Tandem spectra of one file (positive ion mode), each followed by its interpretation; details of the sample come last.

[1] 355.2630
strong (>30%): 81.070 [C6H9+] 107.086 [C8H11+] 355.263 [C24H35O2+ precursor]
medium (5-30%): 79.054 [C6H7+] 83.086 [C6H11+] 93.070 [C7H9+] 95.086 [C7H11+] 105.070 [C8H9+] 109.101 [C8H13+] 119.086 [C9H11+] 121.101 [C9H13+] 125.096 [C8H13O+] 131.086 [C10H11+] 133.101 [C10H13+] 135.117 [C10H15+] 145.101 [C11H13+] 147.117 [C11H15+] 159.117 [C12H15+ (C12H20O2 lost)] 161.132 [C12H17+ (C12H18O2 lost)] 173.132 [C13H17+ (C11H18O2 lost)] 199.148 [C15H19+ (C9H16O2 lost)] 213.164 [C16H21+ (C8H14O2 lost)]
-> Composition C24H35O2+; not identified further. Class: Steroids and steroid derivatives. Confidence 1.00. Retention 2.8 min.

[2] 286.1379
strong (>30%): 72.081 [C4H10N+] 183.113 [C9H15N2O2+ (C3H5NO3 lost)]
medium (5-30%): 70.065 [C4H8N+] 76.040 [C2H6NO2+] 84.045 [C4H6NO+] 112.087 [C5H10N3+ (C7H10O5 lost)] 138.092 [C8H12NO+ (C4H8N2O4 lost)] 155.118 [C8H15N2O+ (C4H5NO4 lost)] 184.116 211.108 [C10H15N2O3+ (C2H5NO2 lost)] 286.134
weak (<5%): 55.055 73.029 73.085 89.060 115.037 144.102 157.084 175.108 241.036 269.099
-> Composition C12H20N3O5+; not identified further. Confidence 1.00. Retention 0.7 min.
Structure candidates for C12H21N3O6 [M+H-H2O]+, most likely first: 0.19 Glu-Val-Gly, CC(C)C(NC(=O)C(N)CCC(=O)O)C(=O)NCC(=O)O; 0.81 other

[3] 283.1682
strong (>30%): 107.049 [C7H7O+ (C12H16O lost)]
medium (5-30%): 89.060 95.086 [C7H11+ (C12H12O2 lost)] 108.053 133.065 [C9H9O+ (C10H14O lost)] 147.080 [C10H11O+ (C9H12O lost)] 189.127 [C13H17O+ (C6H6O lost)]
weak (<5%): 69.034 81.070 93.070 99.081 107.085 109.101 113.060 119.086 121.101 133.086 137.096 239.149 247.169 265.180 283.171 [C19H23O2+ precursor]
-> Composition C19H23O2+; not identified further. Confidence 0.99. Retention 3.1 min.

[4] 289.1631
strong (>30%): 72.081 118.086 121.065 [C8H9O+ (C6H16O5 lost)] 209.154 [C13H21O2+ (CH4O4 lost)] 217.123 [C14H17O2+ (H8O4 lost)] 227.165 [C13H23O3+ (CH2O3 lost)] 235.132 [C14H19O3+ (3 H2O lost)]
medium (5-30%): 93.070 [C7H9+ (C7H16O6 lost)] 95.086 [C7H11+ (C7H14O6 lost)] 99.044 [C5H7O2+ (C9H18O4 lost)] 109.101 [C8H13+ (C6H12O6 lost)] 114.091 123.080 [C8H11O+ (C6H14O5 lost)] 127.112 [C8H15O+ (C6H10O5 lost)] 147.117 [C11H15+ (C3H10O6 lost)] 149.096 [C10H13O+ (C4H12O5 lost)] 151.112 [C10H15O+ (C4H10O5 lost)] 191.143 [C13H19O+ (CH6O5 lost)] 193.122 [C12H17O2+ (C2H8O4 lost)] 207.138 [C13H19O2+ (CH6O4 lost)] 244.191 253.142 [C14H21O4+ (2 H2O lost)]
-> Likely formula C14H24O6 ([M+H]+, ion C14H25O6+). Confidence 0.92. Retention 2.1 min.
Structure candidates for C14H24O6 [M+H]+, most likely first: 0.20 3,10-dihydroxy-4,9-dimethyldodec-6-enedioic acid, CC(CC=CCC(C)C(O)CC(=O)O)C(O)CC(=O)O; 0.80 other

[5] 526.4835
strong (>30%): 236.237 [C16H30N+] 264.268 [C18H34N+]
medium (5-30%): 82.065 [C5H8N+] 89.060 224.238 [C15H30N+] 237.241 250.253 [C17H32N+] 252.269 [C17H34N+] 254.250 [C16H32NO+] 265.272 478.462 [C31H60NO2+ (CH4O2 lost)] 490.464 [C32H60NO2+ (2 H2O lost)]
weak (<5%): 56.050 [C3H6N+] 57.070 [C4H9+] 69.070 [C5H9+] 71.086 [C5H11+] 73.029 81.070 121.101 [C9H13+] 133.086 282.280 [C18H36NO+] 508.473
-> Composition C32H64NO4+; not identified further. Confidence 0.93. Retention 6.2 min.

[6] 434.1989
strong (>30%): 122.027 [C3H8NO2S+] 157.065 [C11H9O+] 159.081 [C11H11O+] 253.159 [C18H21O+ (C5H11NO4S lost)]
medium (5-30%): 81.070 [C6H9+] 89.060 93.070 [C7H9+] 95.086 [C7H11+] 107.049 [C7H7O+] 107.086 [C8H11+] 109.101 [C8H13+] 121.065 [C8H9O+] 125.096 [C8H13O+] 130.050 [C5H8NO3+] 133.065 [C9H9O+] 160.084 164.038 [C5H10NO3S+] 173.096 [C12H13O+] 181.050 [C9H9O4+] 197.096 [C14H13O+] 254.162 271.169 [C18H23O2+ (C5H9NO3S lost)]
-> Likely formula C23H31NO5S ([M+H]+, ion C23H32NO5S+). Class: Steroids and steroid derivatives. Confidence 0.94. Retention 2.6 min.

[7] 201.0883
strong (>30%): 84.045 [C4H6NO+ (C4H7NO3 lost)] 90.055 [C3H8NO2+ (C5H5NO2 lost)]
medium (5-30%): 70.065 [C4H8N+ (C4H5NO4 lost)] 84.081 [C5H10N+ (C3H3NO4 lost)] 95.049 [C6H7O+ (C2H6N2O3 lost)] 99.044 [C5H7O2+ (C3H6N2O2 lost)] 110.060 [C6H8NO+ (C2H5NO3 lost)] 112.087 113.090 114.055 [C5H8NO2+ (C3H5NO2 lost)] 128.071 [C6H10NO2+ (C2H3NO2 lost)] 142.050 [C6H8NO3+ (C2H5NO lost)] 142.086 [C7H12NO2+ (CHNO2 lost)] 155.081 [C7H11N2O2+ (CH2O2 lost)] 156.102 156.138 168.066 184.060 [C8H10NO4+ (NH3 lost)] 201.088 [C8H13N2O4+ precursor]
weak (<5%): 71.069 140.070 [C7H10NO2+ (CH3NO2 lost)] 156.066 [C7H10NO3+ (CH3NO lost)]
-> Composition C8H13N2O4+; not identified further. Class: Carboxylic acids and derivatives. Confidence 0.91. Retention 0.4 min.

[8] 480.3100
strong (>30%): 308.294 [C20H38NO+ (C3H9O6P lost)]
medium (5-30%): 62.061 [C2H8NO+] 309.298 339.290 [C21H39O3+ (C2H8NO4P lost)] 340.293
weak (<5%): 57.070 67.055 69.070 71.086 81.070 83.086 93.070 95.086 [C7H11+] 97.101 99.080 107.086 109.101 121.101 125.096 135.116 147.117 155.011
-> Lipid LPE 18:1 (C23H46NO7P, [M+H]+); chains and positions are not fixed. Confidence 0.91. Retention 4.1 min.

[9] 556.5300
strong (>30%): 87.044 [C4H7O2+] 95.086 [C7H11+] 266.284 [C18H36N+] 284.294 [C18H38NO+] 538.518 [C34H68NO3+ (H2O lost)] 539.527
medium (5-30%): 57.070 [C4H9+] 59.050 [C3H7O+] 60.045 [C2H6NO+] 67.055 [C5H7+] 69.070 [C5H9+] 70.065 [C4H8N+] 71.086 [C5H11+] 73.029 [C3H5O2+] 81.070 [C6H9+] 83.086 [C6H11+] 97.101 [C7H13+] 109.101 [C8H13+] 147.193 254.283 [C17H36N+] 272.259 [C16H34NO2+] 520.511 [C34H66NO2+ (2 H2O lost)]
-> Composition C34H70NO4+; not identified further. Confidence 1.00. Retention 6.3 min.

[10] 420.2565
strong (>30%): 122.027 [C3H8NO2S+] 299.236 [C21H31O+ (C3H7NO2S lost)]
medium (5-30%): 73.029 [C3H5O2+] 80.055 81.070 [C6H9+] 85.065 [C5H9O+] 89.060 93.070 [C7H9+] 95.086 [C7H11+] 107.086 [C8H11+] 109.101 [C8H13+] 111.080 [C7H11O+] 119.085 [C9H11+] 121.101 [C9H13+] 133.086 147.117 [C11H15+] 161.133 [C12H17+] 177.112 281.226 [C21H29+ (C3H9NO3S lost)] 300.240 403.231 [C24H35O3S+ (NH3 lost)] 420.256 [C24H38NO3S+ precursor]
-> Likely formula C24H37NO3S ([M+H]+, ion C24H38NO3S+). Confidence 0.99. Retention 2.5 min.

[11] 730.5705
strong (>30%): 57.070 [C4H9+] 59.050 [C3H7O+] 71.086 [C5H11+] 73.029 [C3H5O2+] 85.101 [C6H13+] 89.060 133.086 184.074 [C5H15NO4P+]
medium (5-30%): 73.065 [C4H9O+] 81.070 [C6H9+] 83.086 [C6H11+] 87.044 [C4H7O2+] 95.086 [C7H11+] 97.101 [C7H13+] 103.039 [C4H7O3+] 117.091 [C6H13O2+] 173.154 [C10H21O2+] 177.112 227.128 [C12H19O4+]
weak (<5%): 69.070 [C5H9+] 99.117 [C7H15+] 447.349
-> Precursor ion composition C41H81NO7P+; no structure assigned. Retention 4.9 min.

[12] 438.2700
strong (>30%): 81.070 [C6H9+] 95.086 [C7H11+] 107.086 [C8H11+] 133.101 [C10H13+] 141.091 [C8H13O2+] 147.117 [C11H15+] 159.117 [C12H15+] 281.226 [C21H29+ (C3H11NO4S lost)] 299.236 [C21H31O+ (C3H9NO3S lost)] 420.257 [C24H38NO3S+ (H2O lost)]
medium (5-30%): 93.070 [C7H9+] 97.065 [C6H9O+] 109.101 [C8H13+] 121.101 [C9H13+] 123.081 [C8H11O+] 125.096 [C8H13O+] 135.117 [C10H15+] 145.101 [C11H13+] 149.133 [C11H17+] 157.101 [C12H13+] 185.132 [C14H17+] 282.229
-> Likely formula C24H39NO4S ([M+H]+, ion C24H40NO4S+). Class: Steroids and steroid derivatives. Confidence 0.98. Retention 2.6 min.

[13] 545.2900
strong (>30%): 309.257 [C23H33+] 355.263 [C24H35O2+ (C2H10N2O6S lost)] 430.295
medium (5-30%): 76.040 [C2H6NO2+] 81.070 [C6H9+] 93.070 [C7H9+] 95.086 [C7H11+] 99.044 [C5H7O2+] 107.086 [C8H11+] 109.101 [C8H13+] 121.101 [C9H13+] 133.101 [C10H13+] 145.101 [C11H13+] 147.117 [C11H15+] 159.117 [C12H15+] 215.180 [C16H23+] 310.261 319.241 337.252 356.267 412.285 431.299
-> Likely formula C26H41NO8S ([M+NH4]+, ion C26H45N2O8S+). Class: Steroids and steroid derivatives. Confidence 0.97. Retention 2.8 min.

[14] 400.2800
strong (>30%): 133.061 [C4H9N2O3+]
medium (5-30%): 57.070 [C4H9+] 73.029 [C3H5O2+] 81.070 [C6H9+] 87.055 [C3H7N2O+] 89.060 93.070 [C7H9+] 95.086 [C7H11+] 105.034 [C7H5O+] 109.101 [C8H13+] 123.008 141.018 [C6H5O4+] 149.060 [C9H9O2+] 159.029 [C6H7O5+] 169.013 [C7H5O5+] 173.056 [C6H9N2O4+] 179.001 187.024 197.012 211.206 [C14H27O+ (C6H11N3O4 lost)] 215.020 268.227 [C16H30NO2+ (C4H8N2O3 lost)]
-> Likely formula C20H37N3O5 ([M+H]+, ion C20H38N3O5+). Class: Carboxylic acids and derivatives. Confidence 0.94. Retention 3.8 min.
Structure candidates for C20H37N3O5 [M+H]+, most likely first: 0.44 CCCCCCCCCCCCCC(=O)NCC(=O)NC(CC(N)=O)C(=O)O; 0.56 other

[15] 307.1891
strong (>30%): 289.180 [C18H25O3+ (H2O lost)] 307.188 [C18H27O4+ precursor]
medium (5-30%): 55.055 [C4H7+] 67.055 [C5H7+] 73.065 81.070 [C6H9+] 83.086 [C6H11+] 93.070 [C7H9+] 95.086 [C7H11+] 97.101 [C7H13+] 105.070 [C8H9+] 107.086 [C8H11+] 109.101 [C8H13+ (C10H14O4 lost)] 123.080 [C8H11O+ (C10H16O3 lost)] 125.096 [C8H13O+ (C10H14O3 lost)] 135.081 [C9H11O+ (C9H16O3 lost)] 137.096 [C9H13O+ (C9H14O3 lost)] 187.148 189.112 [C9H17O4+ (C9H10 lost)] 215.144 271.169 [C18H23O2+ (2 H2O lost)] 290.183
-> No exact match. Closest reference: FA 18:2;O3 ([M+H-2H2O]+ 293.2111), shifted by +13.9793 (+O -H2). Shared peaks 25, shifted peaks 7. That gives C18H27O4+. The formula is firmer than the structure. Retention 3.6 min.

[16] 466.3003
strong (>30%): 81.070 [C6H9+] 95.086 [C7H11+] 126.022 [C2H8NO3S+] 466.300 [C26H44NO4S+ precursor]
medium (5-30%): 67.055 [C5H7+] 93.070 [C7H9+] 99.044 105.070 [C8H9+] 107.086 [C8H11+] 109.101 [C8H13+] 119.086 [C9H11+] 121.101 [C9H13+] 125.096 133.101 [C10H13+] 135.117 [C10H15+] 147.117 [C11H15+] 149.133 [C11H17+] 159.117 [C12H15+] 161.133 [C12H17+] 208.063 [C7H14NO4S+] 323.273 [C24H35+ (C2H9NO4S lost)] 341.283 [C24H37O+ (C2H7NO3S lost)]
-> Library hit: Taurolithocholic acid; C26H45NO5S; [M+H-H2O]+; CC(CCC(=O)NCCS(=O)(=O)O)C1CCC2C3CCC4CC(O)CCC4(C)C3CCC12C. The spectrum does not separate it from (((7b)-7-hydroxy-24-oxocholan-24-yl)amino)ethanesulfonic acid (CC(CCC(=O)NCCS(=O)(=O)O)C1CCC2C3C(O)CC4CCCCC4(C)C3CCC12C). Belongs to Lipids and lipid-like molecules / Steroids and steroid derivatives. Retention 3.1 min.

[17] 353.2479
strong (>30%): 353.247 [C24H33O2+ precursor]
medium (5-30%): 81.070 [C6H9+] 93.070 [C7H9+] 95.086 [C7H11+] 105.070 [C8H9+] 107.086 [C8H11+] 117.070 [C9H9+] 119.086 [C9H11+] 121.101 [C9H13+] 131.086 [C10H11+] 133.101 [C10H13+] 143.086 [C11H11+] 145.101 [C11H13+] 157.101 [C12H13+ (C12H20O2 lost)] 159.117 [C12H15+ (C12H18O2 lost)] 171.117 [C13H15+ (C11H18O2 lost)] 185.133 [C14H17+ (C10H16O2 lost)] 197.132 [C15H17+ (C9H16O2 lost)] 211.148 [C16H19+ (C8H14O2 lost)] 225.164 [C17H21+ (C7H12O2 lost)] 317.227 [C24H29+ (2 H2O lost)] 335.236 [C24H31O+ (H2O lost)]
-> Composition C24H33O2+; not identified further. Confidence 1.00. Retention 2.5 min.

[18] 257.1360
strong (>30%): 257.136 [C11H22NaO5+ precursor]
medium (5-30%): 99.044 [C5H7O2+ (C6H15NaO3 lost)] 111.080 [C7H11O+ (C4H11NaO4 lost)] 221.117 235.076
weak (<5%): 86.060 89.060 [C4H9O2+ (C7H13NaO3 lost)] 95.049 [C6H7O+ (C5H15NaO4 lost)] 95.086 [C7H11+ (C4H11NaO5 lost)] 97.065 [C6H9O+ (C5H13NaO4 lost)] 109.065 [C7H9O+ (C4H13NaO4 lost)] 119.086 [C9H11+ (C2H11NaO5 lost)] 123.080 [C8H11O+ (C3H11NaO4 lost)] 125.096 [C8H13O+ (C3H9NaO4 lost)] 137.096 [C9H13O+ (C2H9NaO4 lost)] 141.091 [C8H13O2+ (C3H9NaO3 lost)] 153.091 [C9H13O2+ (C2H9NaO3 lost)] 179.107 [C11H15O2+ (H7NaO3 lost)] 221.082 221.153 239.091 239.128
-> Likely formula C11H22O5 ([M+Na]+, ion C11H22NaO5+). This ion alone may not settle the call. Confidence 0.91. Retention 2.0 min.

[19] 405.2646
strong (>30%): 81.070 [C6H9+] 93.070 [C7H9+] 95.086 [C7H11+] 107.086 [C8H11+] 121.065 [C8H9O+] 123.080 [C8H11O+] 145.101 [C11H13+] 333.220 [C24H29O+ (H8O4 lost)] 351.231 [C24H31O2+ (3 H2O lost)] 369.243 [C24H33O3+ (2 H2O lost)] 387.253 [C24H35O4+ (H2O lost)]
medium (5-30%): 99.044 [C5H7O2+] 109.065 [C7H9O+] 109.101 [C8H13+] 119.086 [C9H11+] 121.101 [C9H13+] 133.101 [C10H13+] 153.091 [C9H13O2+] 341.248 [C23H33O2+ (CH2O2 + H2O lost)] 352.236 370.246 405.264 [C24H37O5+ precursor]
-> Composition C24H37O5+; not identified further. Class: Steroids and steroid derivatives. Confidence 0.99. Retention 2.1 min.

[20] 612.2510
strong (>30%): 126.022 [C2H8NO3S+] 335.237 [C24H31O+] 460.251 [C22H38NO9+ (C4H8O2S2 lost)]
medium (5-30%): 121.101 [C9H13+] 157.102 [C12H13+] 159.117 [C12H15+] 197.133 [C15H17+] 199.147 [C15H19+] 208.064 [C7H14NO4S+] 209.132 [C16H17+] 211.148 [C16H19+] 225.163 [C17H21+] 227.143 [C16H19O+] 235.148 [C18H19+] 253.159 [C18H21O+] 317.226 [C24H29+] 323.237 [C23H31O+] 336.240 448.252 461.256 466.263 478.262 [C22H40NO10+ (C4H6OS2 lost)]
-> Likely formula C26H45NO11S2 ([M+H]+, ion C26H46NO11S2+). Class: Steroids and steroid derivatives. Confidence 0.95. Retention 1.6 min.

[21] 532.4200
strong (>30%): 83.086 [C6H11+] 175.097 [C8H15O4+] 213.112 [C11H17O4+] 231.123 [C11H19O5+] 341.305 [C21H41O3+ (C8H17NO4 lost)] 497.384 [C29H53O6+ (H2O + NH3 lost)]
medium (5-30%): 55.055 [C4H7+] 57.070 [C4H9+] 69.070 [C5H9+] 71.086 [C5H11+] 81.070 [C6H9+] 85.101 [C6H13+] 95.086 [C7H11+] 97.101 [C7H13+] 109.101 [C8H13+] 111.081 [C7H11O+] 157.086 [C8H13O3+] 195.102 [C11H15O3+] 214.116 249.110 342.308 498.387
-> Likely formula C29H54O7 ([M+NH4]+, ion C29H58NO7+). Class: Glycerolipids. Confidence 0.94. Retention 5.5 min.

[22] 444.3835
strong (>30%): 444.384 [C29H50NO2+ precursor]
medium (5-30%): 58.029 [C2H4NO+] 81.070 [C6H9+] 426.373 [C29H48NO+ (H2O lost)] 427.378
weak (<5%): 60.045 [C2H6NO+] 83.086 [C6H11+] 90.977 95.086 [C7H11+] 105.070 [C8H9+] 107.967 109.101 [C8H13+] 119.086 [C9H11+] 121.101 [C9H13+] 133.101 [C10H13+] 135.117 [C10H15+] 145.102 [C11H13+] 147.117 [C11H15+] 149.133 [C11H17+] 161.132 [C12H17+] 187.147 [C14H19+] 367.337 [C27H43+ (C2H7NO2 lost)]
-> Composition C29H50NO2+; not identified further. Confidence 0.94. Retention 6.8 min.

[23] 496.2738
strong (>30%): 126.022 [C2H8NO3S+] 317.227 [C24H29+ (C2H13NO6S lost)] 335.237 [C24H31O+ (C2H11NO5S lost)] 460.252 [C26H38NO4S+ (2 H2O lost)]
medium (5-30%): 121.101 [C9H13+] 145.101 [C11H13+] 157.102 [C12H13+] 199.147 [C15H19+] 208.064 [C7H14NO4S+] 209.132 [C16H17+] 211.148 [C16H19+] 225.164 [C17H21+] 227.143 [C16H19O+] 235.148 [C18H19+] 253.158 [C18H21O+] 305.226 [C23H29+ (C3H13NO6S lost)] 323.237 [C23H31O+ (C3H11NO5S lost)] 336.240 353.247 [C24H33O2+ (C2H9NO4S lost)] 448.252 [C25H38NO4S+ (CH4O2 lost)] 461.254 478.263 [C26H40NO5S+ (H2O lost)]
-> Composition C26H42NO6S+; not identified further. Class: Steroids and steroid derivatives. Confidence 1.00. Retention 1.6 min.

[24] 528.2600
strong (>30%): 76.040 [C2H6NO2+] 81.070 [C6H9+] 85.065 [C5H9O+] 93.070 [C7H9+] 95.086 [C7H11+] 107.086 [C8H11+] 109.101 [C8H13+] 111.080 [C7H11O+] 121.101 [C9H13+] 133.101 [C10H13+] 145.101 [C11H13+] 147.117 [C11H15+] 157.101 [C12H13+] 159.117 [C12H15+] 255.211 [C19H27+] 337.251 [C24H33O+ (C2H9NO7S lost)] 412.287 [C23H42NO3S+ (C3O5 lost)]
medium (5-30%): 105.070 [C8H9+] 119.085 [C9H11+] 161.133 [C12H17+] 185.132 [C14H17+] 199.148 [C15H19+]
-> Composition C26H42NO8S+; not identified further. Class: Steroids and steroid derivatives. Confidence 1.00. Retention 2.7 min.

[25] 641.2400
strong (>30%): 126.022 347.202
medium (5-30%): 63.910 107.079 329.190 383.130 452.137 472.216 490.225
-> No annotation. Retention 1.5 min.

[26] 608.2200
strong (>30%): 126.022 [C2H8NO3S+] 331.205 [C24H27O+] 349.216 [C24H29O2+]
medium (5-30%): 85.065 [C5H9O+] 109.065 [C7H9O+] 133.065 [C9H9O+] 135.080 [C9H11O+] 157.065 [C11H9O+] 159.080 [C11H11O+] 173.096 [C12H13O+] 208.064 [C7H14NO4S+] 209.133 [C16H17+] 223.148 [C17H19+] 313.194 [C24H25+] 319.206 [C23H27O+] 332.208 337.216 [C23H29O2+] 350.220 462.231 474.230 475.234 492.241 [C22H38NO11+ (C4H4S2 lost)]
-> Likely formula C26H41NO11S2 ([M+H]+, ion C26H42NO11S2+). Class: Steroids and steroid derivatives. Confidence 0.92. Retention 1.6 min.

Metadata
Source: Homo sapiens
Acquired on: Q Exactive
Study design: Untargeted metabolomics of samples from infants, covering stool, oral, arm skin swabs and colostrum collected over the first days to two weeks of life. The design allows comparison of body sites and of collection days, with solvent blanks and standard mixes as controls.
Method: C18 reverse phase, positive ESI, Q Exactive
Extract: ethanol-water (9:1)
Material: feces
Time: day 1
Keywords: SEED, untargeted metabolomics, fecal
